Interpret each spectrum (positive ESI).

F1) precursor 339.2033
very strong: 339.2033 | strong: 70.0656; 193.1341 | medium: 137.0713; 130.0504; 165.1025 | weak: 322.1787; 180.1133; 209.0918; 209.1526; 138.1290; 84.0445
Tentative composition C16H27N4O4+. Another ion of the same compound would help confirm this. RT 0.9 min.
Annotated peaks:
  70.0656: C4H8N+
  84.0445: C4H6NO+
  130.0504: C5H8NO3+
  137.0713: C7H9N2O+
  165.1025: C9H13N2O+
  180.1133: C9H14N3O+
  193.1341: C11H17N2O+
  209.0918: C10H13N2O3+
  209.1526: C11H19N3O+•
  339.2033: C16H27N4O4+ precursor

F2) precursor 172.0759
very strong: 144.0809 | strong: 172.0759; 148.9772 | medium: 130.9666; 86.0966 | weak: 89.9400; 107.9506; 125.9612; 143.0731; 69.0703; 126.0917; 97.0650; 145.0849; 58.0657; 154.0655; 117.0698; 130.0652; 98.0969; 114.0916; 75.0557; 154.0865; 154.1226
Ion formula C11H10NO+; adduct and structure open. RT 0.9 min.
Annotated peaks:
  144.0809: C10H10N+ (loss of CO)
  172.0759: C11H10NO+ precursor

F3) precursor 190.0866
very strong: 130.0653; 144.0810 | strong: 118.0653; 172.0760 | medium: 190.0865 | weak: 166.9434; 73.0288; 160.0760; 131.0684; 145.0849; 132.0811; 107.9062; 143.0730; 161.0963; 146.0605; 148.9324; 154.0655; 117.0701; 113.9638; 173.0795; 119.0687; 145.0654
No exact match. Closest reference: Indolelactic acid, O=C(O)C(O)Cc1c[nH]c2ccccc12 ([M+H]+ 206.0812), shifted by -15.9949 (-O). That gives C11H11NO2 ([M+H]+). The link is tentative. RT 0.9 min.
Annotated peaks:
  117.0701: C9H9+ (loss of C2H3NO2)
  118.0653: C8H8N+ (loss of C3H4O2)
  130.0653: C9H8N+ (loss of C2H4O2)
  132.0811: C9H10N+ (loss of C2H2O2)
  144.0810: C10H10N+ (loss of CH2O2)
  146.0605: C9H8NO+ (loss of C2H4O)
  154.0655: C11H8N+ (loss of 2 H2O)
  160.0760: C10H10NO+ (loss of CH2O)
  172.0760: C11H10NO+ (loss of H2O)
  190.0865: C11H12NO2+ precursor

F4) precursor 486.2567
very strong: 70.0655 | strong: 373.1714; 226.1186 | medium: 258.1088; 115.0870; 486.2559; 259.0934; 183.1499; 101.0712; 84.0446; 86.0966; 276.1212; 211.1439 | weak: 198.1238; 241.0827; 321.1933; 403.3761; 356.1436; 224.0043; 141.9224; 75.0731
Ion C21H36N5O8+, likely [M+H]+ of C21H35N5O8; structure open. Class: Polypeptides. RT 0.9 min.
Annotated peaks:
  70.0655: C4H8N+
  84.0446: C4H6NO+
  86.0966: C5H12N+
  101.0712: C4H9N2O+
  115.0870: C5H11N2O+
  183.1499: C10H19N2O+
  198.1238: C9H16N3O2+
  211.1439: C11H19N2O2+
  226.1186: C10H16N3O3+
  241.0827: C10H13N2O5+
  258.1088: C10H16N3O5+
  259.0934: C10H15N2O6+
  321.1933: C16H25N4O3+
  373.1714: C15H25N4O7+
  486.2559: C21H36N5O8+ precursor
Candidates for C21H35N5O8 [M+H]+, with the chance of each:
  CCC(C)C(N)C(=O)N1CCCC1C(=O)NC(CCC(N)=O)C(=O)NC(CCC(=O)O)C(=O)O (in silico) 7%
  CC(C)CC(N)C(=O)N1CCCC1C(=O)NC(CCC(N)=O)C(=O)NC(CCC(=O)O)C(=O)O (in silico) 3%
  none of these 90%

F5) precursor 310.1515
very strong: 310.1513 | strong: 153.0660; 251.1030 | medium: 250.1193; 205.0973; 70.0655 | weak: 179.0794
Ion C13H20N5O4+, likely [M+H]+ of C13H19N5O4; structure open. Class: Carboxylic acids and derivatives. RT 0.8 min.
Annotated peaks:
  70.0655: C4H8N+
  153.0660: C7H9N2O2+
  205.0973: C11H13N2O2+
  250.1193: C12H16N3O3+ (loss of CH4N2O)
  251.1030: C12H15N2O4+ (loss of CH5N3)
  310.1513: C13H20N5O4+ precursor

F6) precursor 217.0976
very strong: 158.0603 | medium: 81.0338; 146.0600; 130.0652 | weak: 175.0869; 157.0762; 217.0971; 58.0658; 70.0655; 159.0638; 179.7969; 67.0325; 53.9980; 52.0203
Ion formula C12H13N2O2+; adduct and structure open. RT 0.9 min.
Annotated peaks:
  81.0338: C5H5O+
  130.0652: C9H8N+ (loss of C3H5NO2)
  146.0600: C9H8NO+ (loss of C3H5NO)
  157.0762: C10H9N2+ (loss of C2H4O2)
  158.0603: C10H8NO+ (loss of C2H5NO)
  175.0869: C10H11N2O+ (loss of C2H2O)
  217.0971: C12H13N2O2+ precursor

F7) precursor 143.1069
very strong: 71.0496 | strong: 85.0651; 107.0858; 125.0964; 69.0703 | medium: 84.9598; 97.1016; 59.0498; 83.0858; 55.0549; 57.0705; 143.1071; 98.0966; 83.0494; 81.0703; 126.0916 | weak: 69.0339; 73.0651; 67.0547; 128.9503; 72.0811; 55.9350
Ion C8H15O2+, likely [M+H]+ of C8H14O2; structure open. RT 0.8 min.
Annotated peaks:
  55.0549: C4H7+ (loss of C4H8O2)
  57.0705: C4H9+ (loss of C4H6O2)
  59.0498: C3H7O+ (loss of C5H8O)
  67.0547: C5H7+ (loss of C3H8O2)
  69.0339: C4H5O+ (loss of C4H10O)
  69.0703: C5H9+ (loss of C3H6O2)
  71.0496: C4H7O+ (loss of C4H8O)
  73.0651: C4H9O+ (loss of C4H6O)
  81.0703: C6H9+ (loss of C2H6O2)
  83.0494: C5H7O+ (loss of C3H8O)
  83.0858: C6H11+ (loss of C2H4O2)
  85.0651: C5H9O+ (loss of C3H6O)
  97.1016: C7H13+ (loss of CH2O2)
  107.0858: C8H11+ (loss of 2 H2O)
  125.0964: C8H13O+ (loss of H2O)
  143.1071: C8H15O2+ precursor

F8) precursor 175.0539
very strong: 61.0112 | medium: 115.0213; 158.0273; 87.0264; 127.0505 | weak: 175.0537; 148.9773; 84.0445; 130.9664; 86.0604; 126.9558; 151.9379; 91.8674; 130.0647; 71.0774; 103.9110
Ion formula C6H11N2O2S+; adduct and structure open. RT 0.8 min.
Annotated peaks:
  61.0112: C2H5S+
  84.0445: C4H6NO+ (loss of C2H5NOS)
  86.0604: C4H8NO+ (loss of C2H3NOS)
  87.0264: C4H7S+ (loss of C2H4N2O2)
  115.0213: C5H7OS+ (loss of CH4N2O)
  127.0505: C5H7N2O2+ (loss of CH4S)
  158.0273: C6H8NO2S+ (loss of NH3)
  175.0537: C6H11N2O2S+ precursor

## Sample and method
Species: Pseudomonas psychrophila
MS platform: Q Exactive
Study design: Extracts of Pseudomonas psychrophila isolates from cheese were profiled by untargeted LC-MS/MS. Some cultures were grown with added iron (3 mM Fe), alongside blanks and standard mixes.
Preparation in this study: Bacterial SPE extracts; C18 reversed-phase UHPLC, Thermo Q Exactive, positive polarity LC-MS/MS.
Sample: treatment: 3 mM iron added; dose: 3 mM; method: C18 RP, positive, Q Exactive
Dataset: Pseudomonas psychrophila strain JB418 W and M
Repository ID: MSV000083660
